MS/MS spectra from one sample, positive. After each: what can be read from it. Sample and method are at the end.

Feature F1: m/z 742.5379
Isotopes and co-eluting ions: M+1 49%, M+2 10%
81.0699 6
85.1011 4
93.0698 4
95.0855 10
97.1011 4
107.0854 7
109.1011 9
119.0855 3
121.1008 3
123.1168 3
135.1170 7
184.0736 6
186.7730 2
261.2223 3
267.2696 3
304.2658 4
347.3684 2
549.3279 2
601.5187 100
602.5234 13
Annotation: Fragment formulas: 601.5187 C39H69O4+, 135.1170 C10H15+, 109.1011 C8H13+, 95.0855 C7H11+. The ion is C41H77NO8P+. Class: Glycerophospholipids. (p = 1.00). Retention 12.9 min. Energy setting: 30.

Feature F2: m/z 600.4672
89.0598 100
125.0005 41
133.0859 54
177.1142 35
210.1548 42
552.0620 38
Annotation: Fragments: 133.0859 C6H13O3+, 89.0598 C4H9O2+. The ion is C30H66NO10+. (p = 0.99). Retention 13.1 min. Energy setting: 30.

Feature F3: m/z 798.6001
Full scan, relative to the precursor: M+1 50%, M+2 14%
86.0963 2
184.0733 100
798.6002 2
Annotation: Ion formula probably C45H85NO8P+. Retention 13.1 min. Energy setting: 30.

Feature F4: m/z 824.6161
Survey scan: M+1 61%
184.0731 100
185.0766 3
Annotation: C47H87NO8P+; most likely C47H86NO8P as [M+H]+. No structure assigned. Class: Glycerophospholipids. (p = 0.99). Retention 13.0 min. Energy setting: 30.

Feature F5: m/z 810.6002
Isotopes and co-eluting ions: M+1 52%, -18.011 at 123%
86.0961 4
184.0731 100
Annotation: C46H85NO8P+; most likely C46H84NO8P as [M+H]+. No structure assigned. Class: Glycerophospholipids. (p = 0.92). Retention 13.0 min. Energy setting: 30.

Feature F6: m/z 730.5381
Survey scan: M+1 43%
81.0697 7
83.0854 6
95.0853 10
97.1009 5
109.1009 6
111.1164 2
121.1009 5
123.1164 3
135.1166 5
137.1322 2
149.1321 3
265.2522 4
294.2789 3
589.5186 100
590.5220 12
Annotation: Fragment formulas: 589.5186 C38H69O4+, 109.1009 C8H13+, 95.0853 C7H11+, 81.0697 C6H9+. Fragments are those of a phosphatidylethanolamine. Mass fits PE 35:2, C40H76NO8P, as [M+H]+. Retention 13.0 min. Energy setting: 30.

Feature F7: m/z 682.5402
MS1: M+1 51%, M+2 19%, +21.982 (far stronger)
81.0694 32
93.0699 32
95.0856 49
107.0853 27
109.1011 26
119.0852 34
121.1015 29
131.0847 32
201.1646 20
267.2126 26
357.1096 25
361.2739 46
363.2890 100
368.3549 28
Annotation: Fragments: 363.2890 C23H39O3+, 361.2739 C23H37O3+, 131.0847 C10H11+, 119.0852 C9H11+, 95.0856 C7H11+, 93.0699 C7H9+. Ion formula probably C43H72NO5+. Retention 13.0 min. Energy setting: 30.

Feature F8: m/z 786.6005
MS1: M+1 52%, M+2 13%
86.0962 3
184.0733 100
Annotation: The ion is C44H85NO8P+. Class: Glycerophospholipids. (p = 1.00). Retention 13.0 min. Energy setting: 30.

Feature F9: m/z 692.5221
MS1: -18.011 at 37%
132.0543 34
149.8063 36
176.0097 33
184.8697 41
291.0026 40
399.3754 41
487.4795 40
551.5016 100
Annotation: Fragment formulas: 551.5016 C35H67O4+, 176.0097 C5H7NO4P+. Level 3: PE 32:0 | C37H74NO8P | [M+H]+. Retention 13.1 min. Energy setting: 30.

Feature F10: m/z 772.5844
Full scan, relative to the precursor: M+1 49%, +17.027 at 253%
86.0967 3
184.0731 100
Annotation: C43H83NO8P+; most likely C43H82NO8P as [M+H]+. No structure assigned. (p = 0.99). Retention 13.1 min. Energy setting: 30.

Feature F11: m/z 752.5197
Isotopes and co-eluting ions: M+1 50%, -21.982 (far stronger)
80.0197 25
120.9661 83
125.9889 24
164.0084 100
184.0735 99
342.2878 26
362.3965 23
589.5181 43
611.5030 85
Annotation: Peaks explained: 589.5181 C38H69O4+, 164.0084 C2H8NNaO4P+. The ion is C40H76NNaO8P+. (p = 0.97). Retention 13.0 min. Energy setting: 30.

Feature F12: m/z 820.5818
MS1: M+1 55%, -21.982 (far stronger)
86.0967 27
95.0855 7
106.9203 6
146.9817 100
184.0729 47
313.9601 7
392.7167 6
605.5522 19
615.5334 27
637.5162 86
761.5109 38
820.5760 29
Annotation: Ion formula probably C45H84NNaO8P+. Retention 13.1 min. Energy setting: 30.

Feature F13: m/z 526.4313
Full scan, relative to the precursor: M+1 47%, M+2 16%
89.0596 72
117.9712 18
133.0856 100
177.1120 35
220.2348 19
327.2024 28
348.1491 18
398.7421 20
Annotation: C27H60NO8+; most likely C27H56O8 as [M+NH4]+. No structure assigned. Class: Organooxygen compounds. (p = 0.95). Retention 13.0 min. Energy setting: 30.
Chance of each structure for C27H56O8 [M+NH4]+: 19% CCCCCCCCCCCCCOCCOCCOCCOCCOCCOCCOCCO; 10% CCCCCCCCCCCC(C)OCCOCCOCCOCCOCCOCCOCCO (in silico); 71% not listed

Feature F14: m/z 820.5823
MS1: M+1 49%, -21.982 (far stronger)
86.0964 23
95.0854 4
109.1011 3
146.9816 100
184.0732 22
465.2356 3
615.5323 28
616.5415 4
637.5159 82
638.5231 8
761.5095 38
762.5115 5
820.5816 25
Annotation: Ion formula probably C45H84NNaO8P+. Retention 12.9 min. Energy setting: 30.

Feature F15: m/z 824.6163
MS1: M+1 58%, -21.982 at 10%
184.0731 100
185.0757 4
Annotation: C47H87NO8P+; most likely C47H86NO8P as [M+H]+. No structure assigned. Class: Glycerophospholipids. (p = 0.99). Retention 12.9 min. Energy setting: 30.

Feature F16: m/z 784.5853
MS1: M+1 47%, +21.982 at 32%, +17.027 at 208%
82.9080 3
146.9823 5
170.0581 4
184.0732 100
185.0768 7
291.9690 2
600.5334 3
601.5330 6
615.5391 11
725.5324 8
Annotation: Peaks explained: 601.5330 C43H69O+, 184.0732 C5H15NO4P+. Lipid PC 36:3 (C44H82NO8P, [M+H]+); chains and positions are not fixed. (p = 0.94). Retention 13.0 min. Energy setting: 30.

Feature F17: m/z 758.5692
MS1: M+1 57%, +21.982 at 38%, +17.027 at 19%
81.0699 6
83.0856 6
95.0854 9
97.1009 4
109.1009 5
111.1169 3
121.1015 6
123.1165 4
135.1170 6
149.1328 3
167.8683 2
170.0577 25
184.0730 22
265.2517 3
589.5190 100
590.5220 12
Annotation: Assigned ions: 589.5190 C38H69O4+, 184.0730 C5H15NO4P+, 170.0577 C4H13NO4P+, 95.0854 C7H11+. C42H81NO8P+; most likely C42H80NO8P as [M+H]+. No structure assigned. (p = 1.00). Retention 13.0 min. Energy setting: 30.
Chance of each structure for C42H80NO8P [M+H]+: 8% CCCCCCCC=CCCCCCCCC(=O)OCC(COP(=O)(O)OCCN(C)C)OC(=O)CCCCCCCC=CCCCCCCCC (in silico); 4% PE-NMe2(20:2(11Z,14Z)/15:0), CCCCCC=CCC=CCCCCCCCCCC(=O)OCC(COP(=O)(O)OCCN(C)C)OC(=O)CCCCCCCCCCCCCC; 3% CCCCCCCC=CCCCCCCCC(=O)OC(COC(=O)CCCCCCCC=CCCCCCCCC)COP(=O)(O)OCCN(C)C (in silico); 85% not listed

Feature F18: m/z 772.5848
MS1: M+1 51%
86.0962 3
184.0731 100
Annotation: C43H83NO8P+; most likely C43H82NO8P as [M+H]+. No structure assigned. (p = 0.99). Retention 13.0 min. Energy setting: 30.

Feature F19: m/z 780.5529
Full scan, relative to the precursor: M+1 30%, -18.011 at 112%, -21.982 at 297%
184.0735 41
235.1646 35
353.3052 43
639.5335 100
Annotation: The ion is C42H80NNaO8P+. Class: Glycerophospholipids. Another ion of the same compound would help confirm this. (p = 0.92). Retention 13.0 min. Energy setting: 30.

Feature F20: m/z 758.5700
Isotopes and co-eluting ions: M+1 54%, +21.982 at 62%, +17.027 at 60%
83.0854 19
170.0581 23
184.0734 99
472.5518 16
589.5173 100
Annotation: Peaks explained: 589.5173 C38H69O4+, 184.0734 C5H15NO4P+, 170.0581 C4H13NO4P+, 83.0854 C6H11+. Fragments are those of a phosphatidylcholine. Mass fits PC 34:2, C42H80NO8P, as [M+H]+. Retention 13.1 min. Energy setting: 30.

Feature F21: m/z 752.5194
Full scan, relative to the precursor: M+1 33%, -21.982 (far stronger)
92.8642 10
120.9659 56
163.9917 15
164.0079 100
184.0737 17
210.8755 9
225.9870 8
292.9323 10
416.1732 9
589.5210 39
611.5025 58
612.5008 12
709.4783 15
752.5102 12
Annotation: Main product ions: 709.4783 C38H71NaO8P+, 225.9870 C6H6NNaO5P+, 164.0079 C2H8NNaO4P+. The ion is C40H76NNaO8P+. Class: Glycerophospholipids. (p = 0.97). Retention 13.1 min. Energy setting: 30.

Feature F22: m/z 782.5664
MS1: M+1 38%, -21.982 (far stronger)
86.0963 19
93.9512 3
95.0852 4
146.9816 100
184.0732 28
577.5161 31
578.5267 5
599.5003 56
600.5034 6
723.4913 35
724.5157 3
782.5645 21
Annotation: Fragments: 723.4913 C39H73NaO8P+, 599.5003 C37H68NaO4+, 146.9816 C2H5NaO4P+. Lipid PC 34:1 (C42H82NO8P, [M+Na]+); chains and positions are not fixed. (p = 0.96). Retention 13.1 min. Energy setting: 30.

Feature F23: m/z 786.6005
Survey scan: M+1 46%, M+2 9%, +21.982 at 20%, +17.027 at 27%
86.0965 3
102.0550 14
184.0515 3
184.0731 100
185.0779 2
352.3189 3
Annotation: Fragment formulas: 184.0731 C5H15NO4P+, 102.0550 C4H8NO2+. [M+H]+ of PC 36:2, C44H84NO8P (rule-based lipid annotation). Retention 12.9 min. Energy setting: 30.

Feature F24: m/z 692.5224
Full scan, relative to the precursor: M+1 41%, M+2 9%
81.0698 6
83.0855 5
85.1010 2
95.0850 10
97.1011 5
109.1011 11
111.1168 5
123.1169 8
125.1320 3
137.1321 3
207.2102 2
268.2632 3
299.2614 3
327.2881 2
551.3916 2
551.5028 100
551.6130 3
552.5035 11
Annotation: Fragments: 551.5028 C35H67O4+, 109.1011 C8H13+. [M+H]+ of PE 32:0, C37H74NO8P (rule-based lipid annotation). Sum composition; the individual chains are not resolved. Retention 13.0 min. Energy setting: 30.

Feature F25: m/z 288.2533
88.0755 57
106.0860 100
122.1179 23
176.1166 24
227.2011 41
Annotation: Assigned ions: 227.2011 C14H27O2+, 106.0860 C4H12NO2+, 88.0755 C4H10NO+. Lauryl diethanolamide, CCCCCCCCCCCC(=O)N(CCO)CCO or a close isomer (C16H33NO3, [M+H]+). Class: Fatty Acyls. (p = 0.97). Retention 13.0 min. Energy setting: 30.
Chance of each structure for C16H33NO3 [M+H]+: 16% Lauryl diethanolamide, CCCCCCCCCCCC(=O)N(CCO)CCO; 84% not listed

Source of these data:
Acquired on: Thermo Orbitrap ID-X Tribrid
Run type: pooled QC
Method: positive mode lipidomics, C18
Sample: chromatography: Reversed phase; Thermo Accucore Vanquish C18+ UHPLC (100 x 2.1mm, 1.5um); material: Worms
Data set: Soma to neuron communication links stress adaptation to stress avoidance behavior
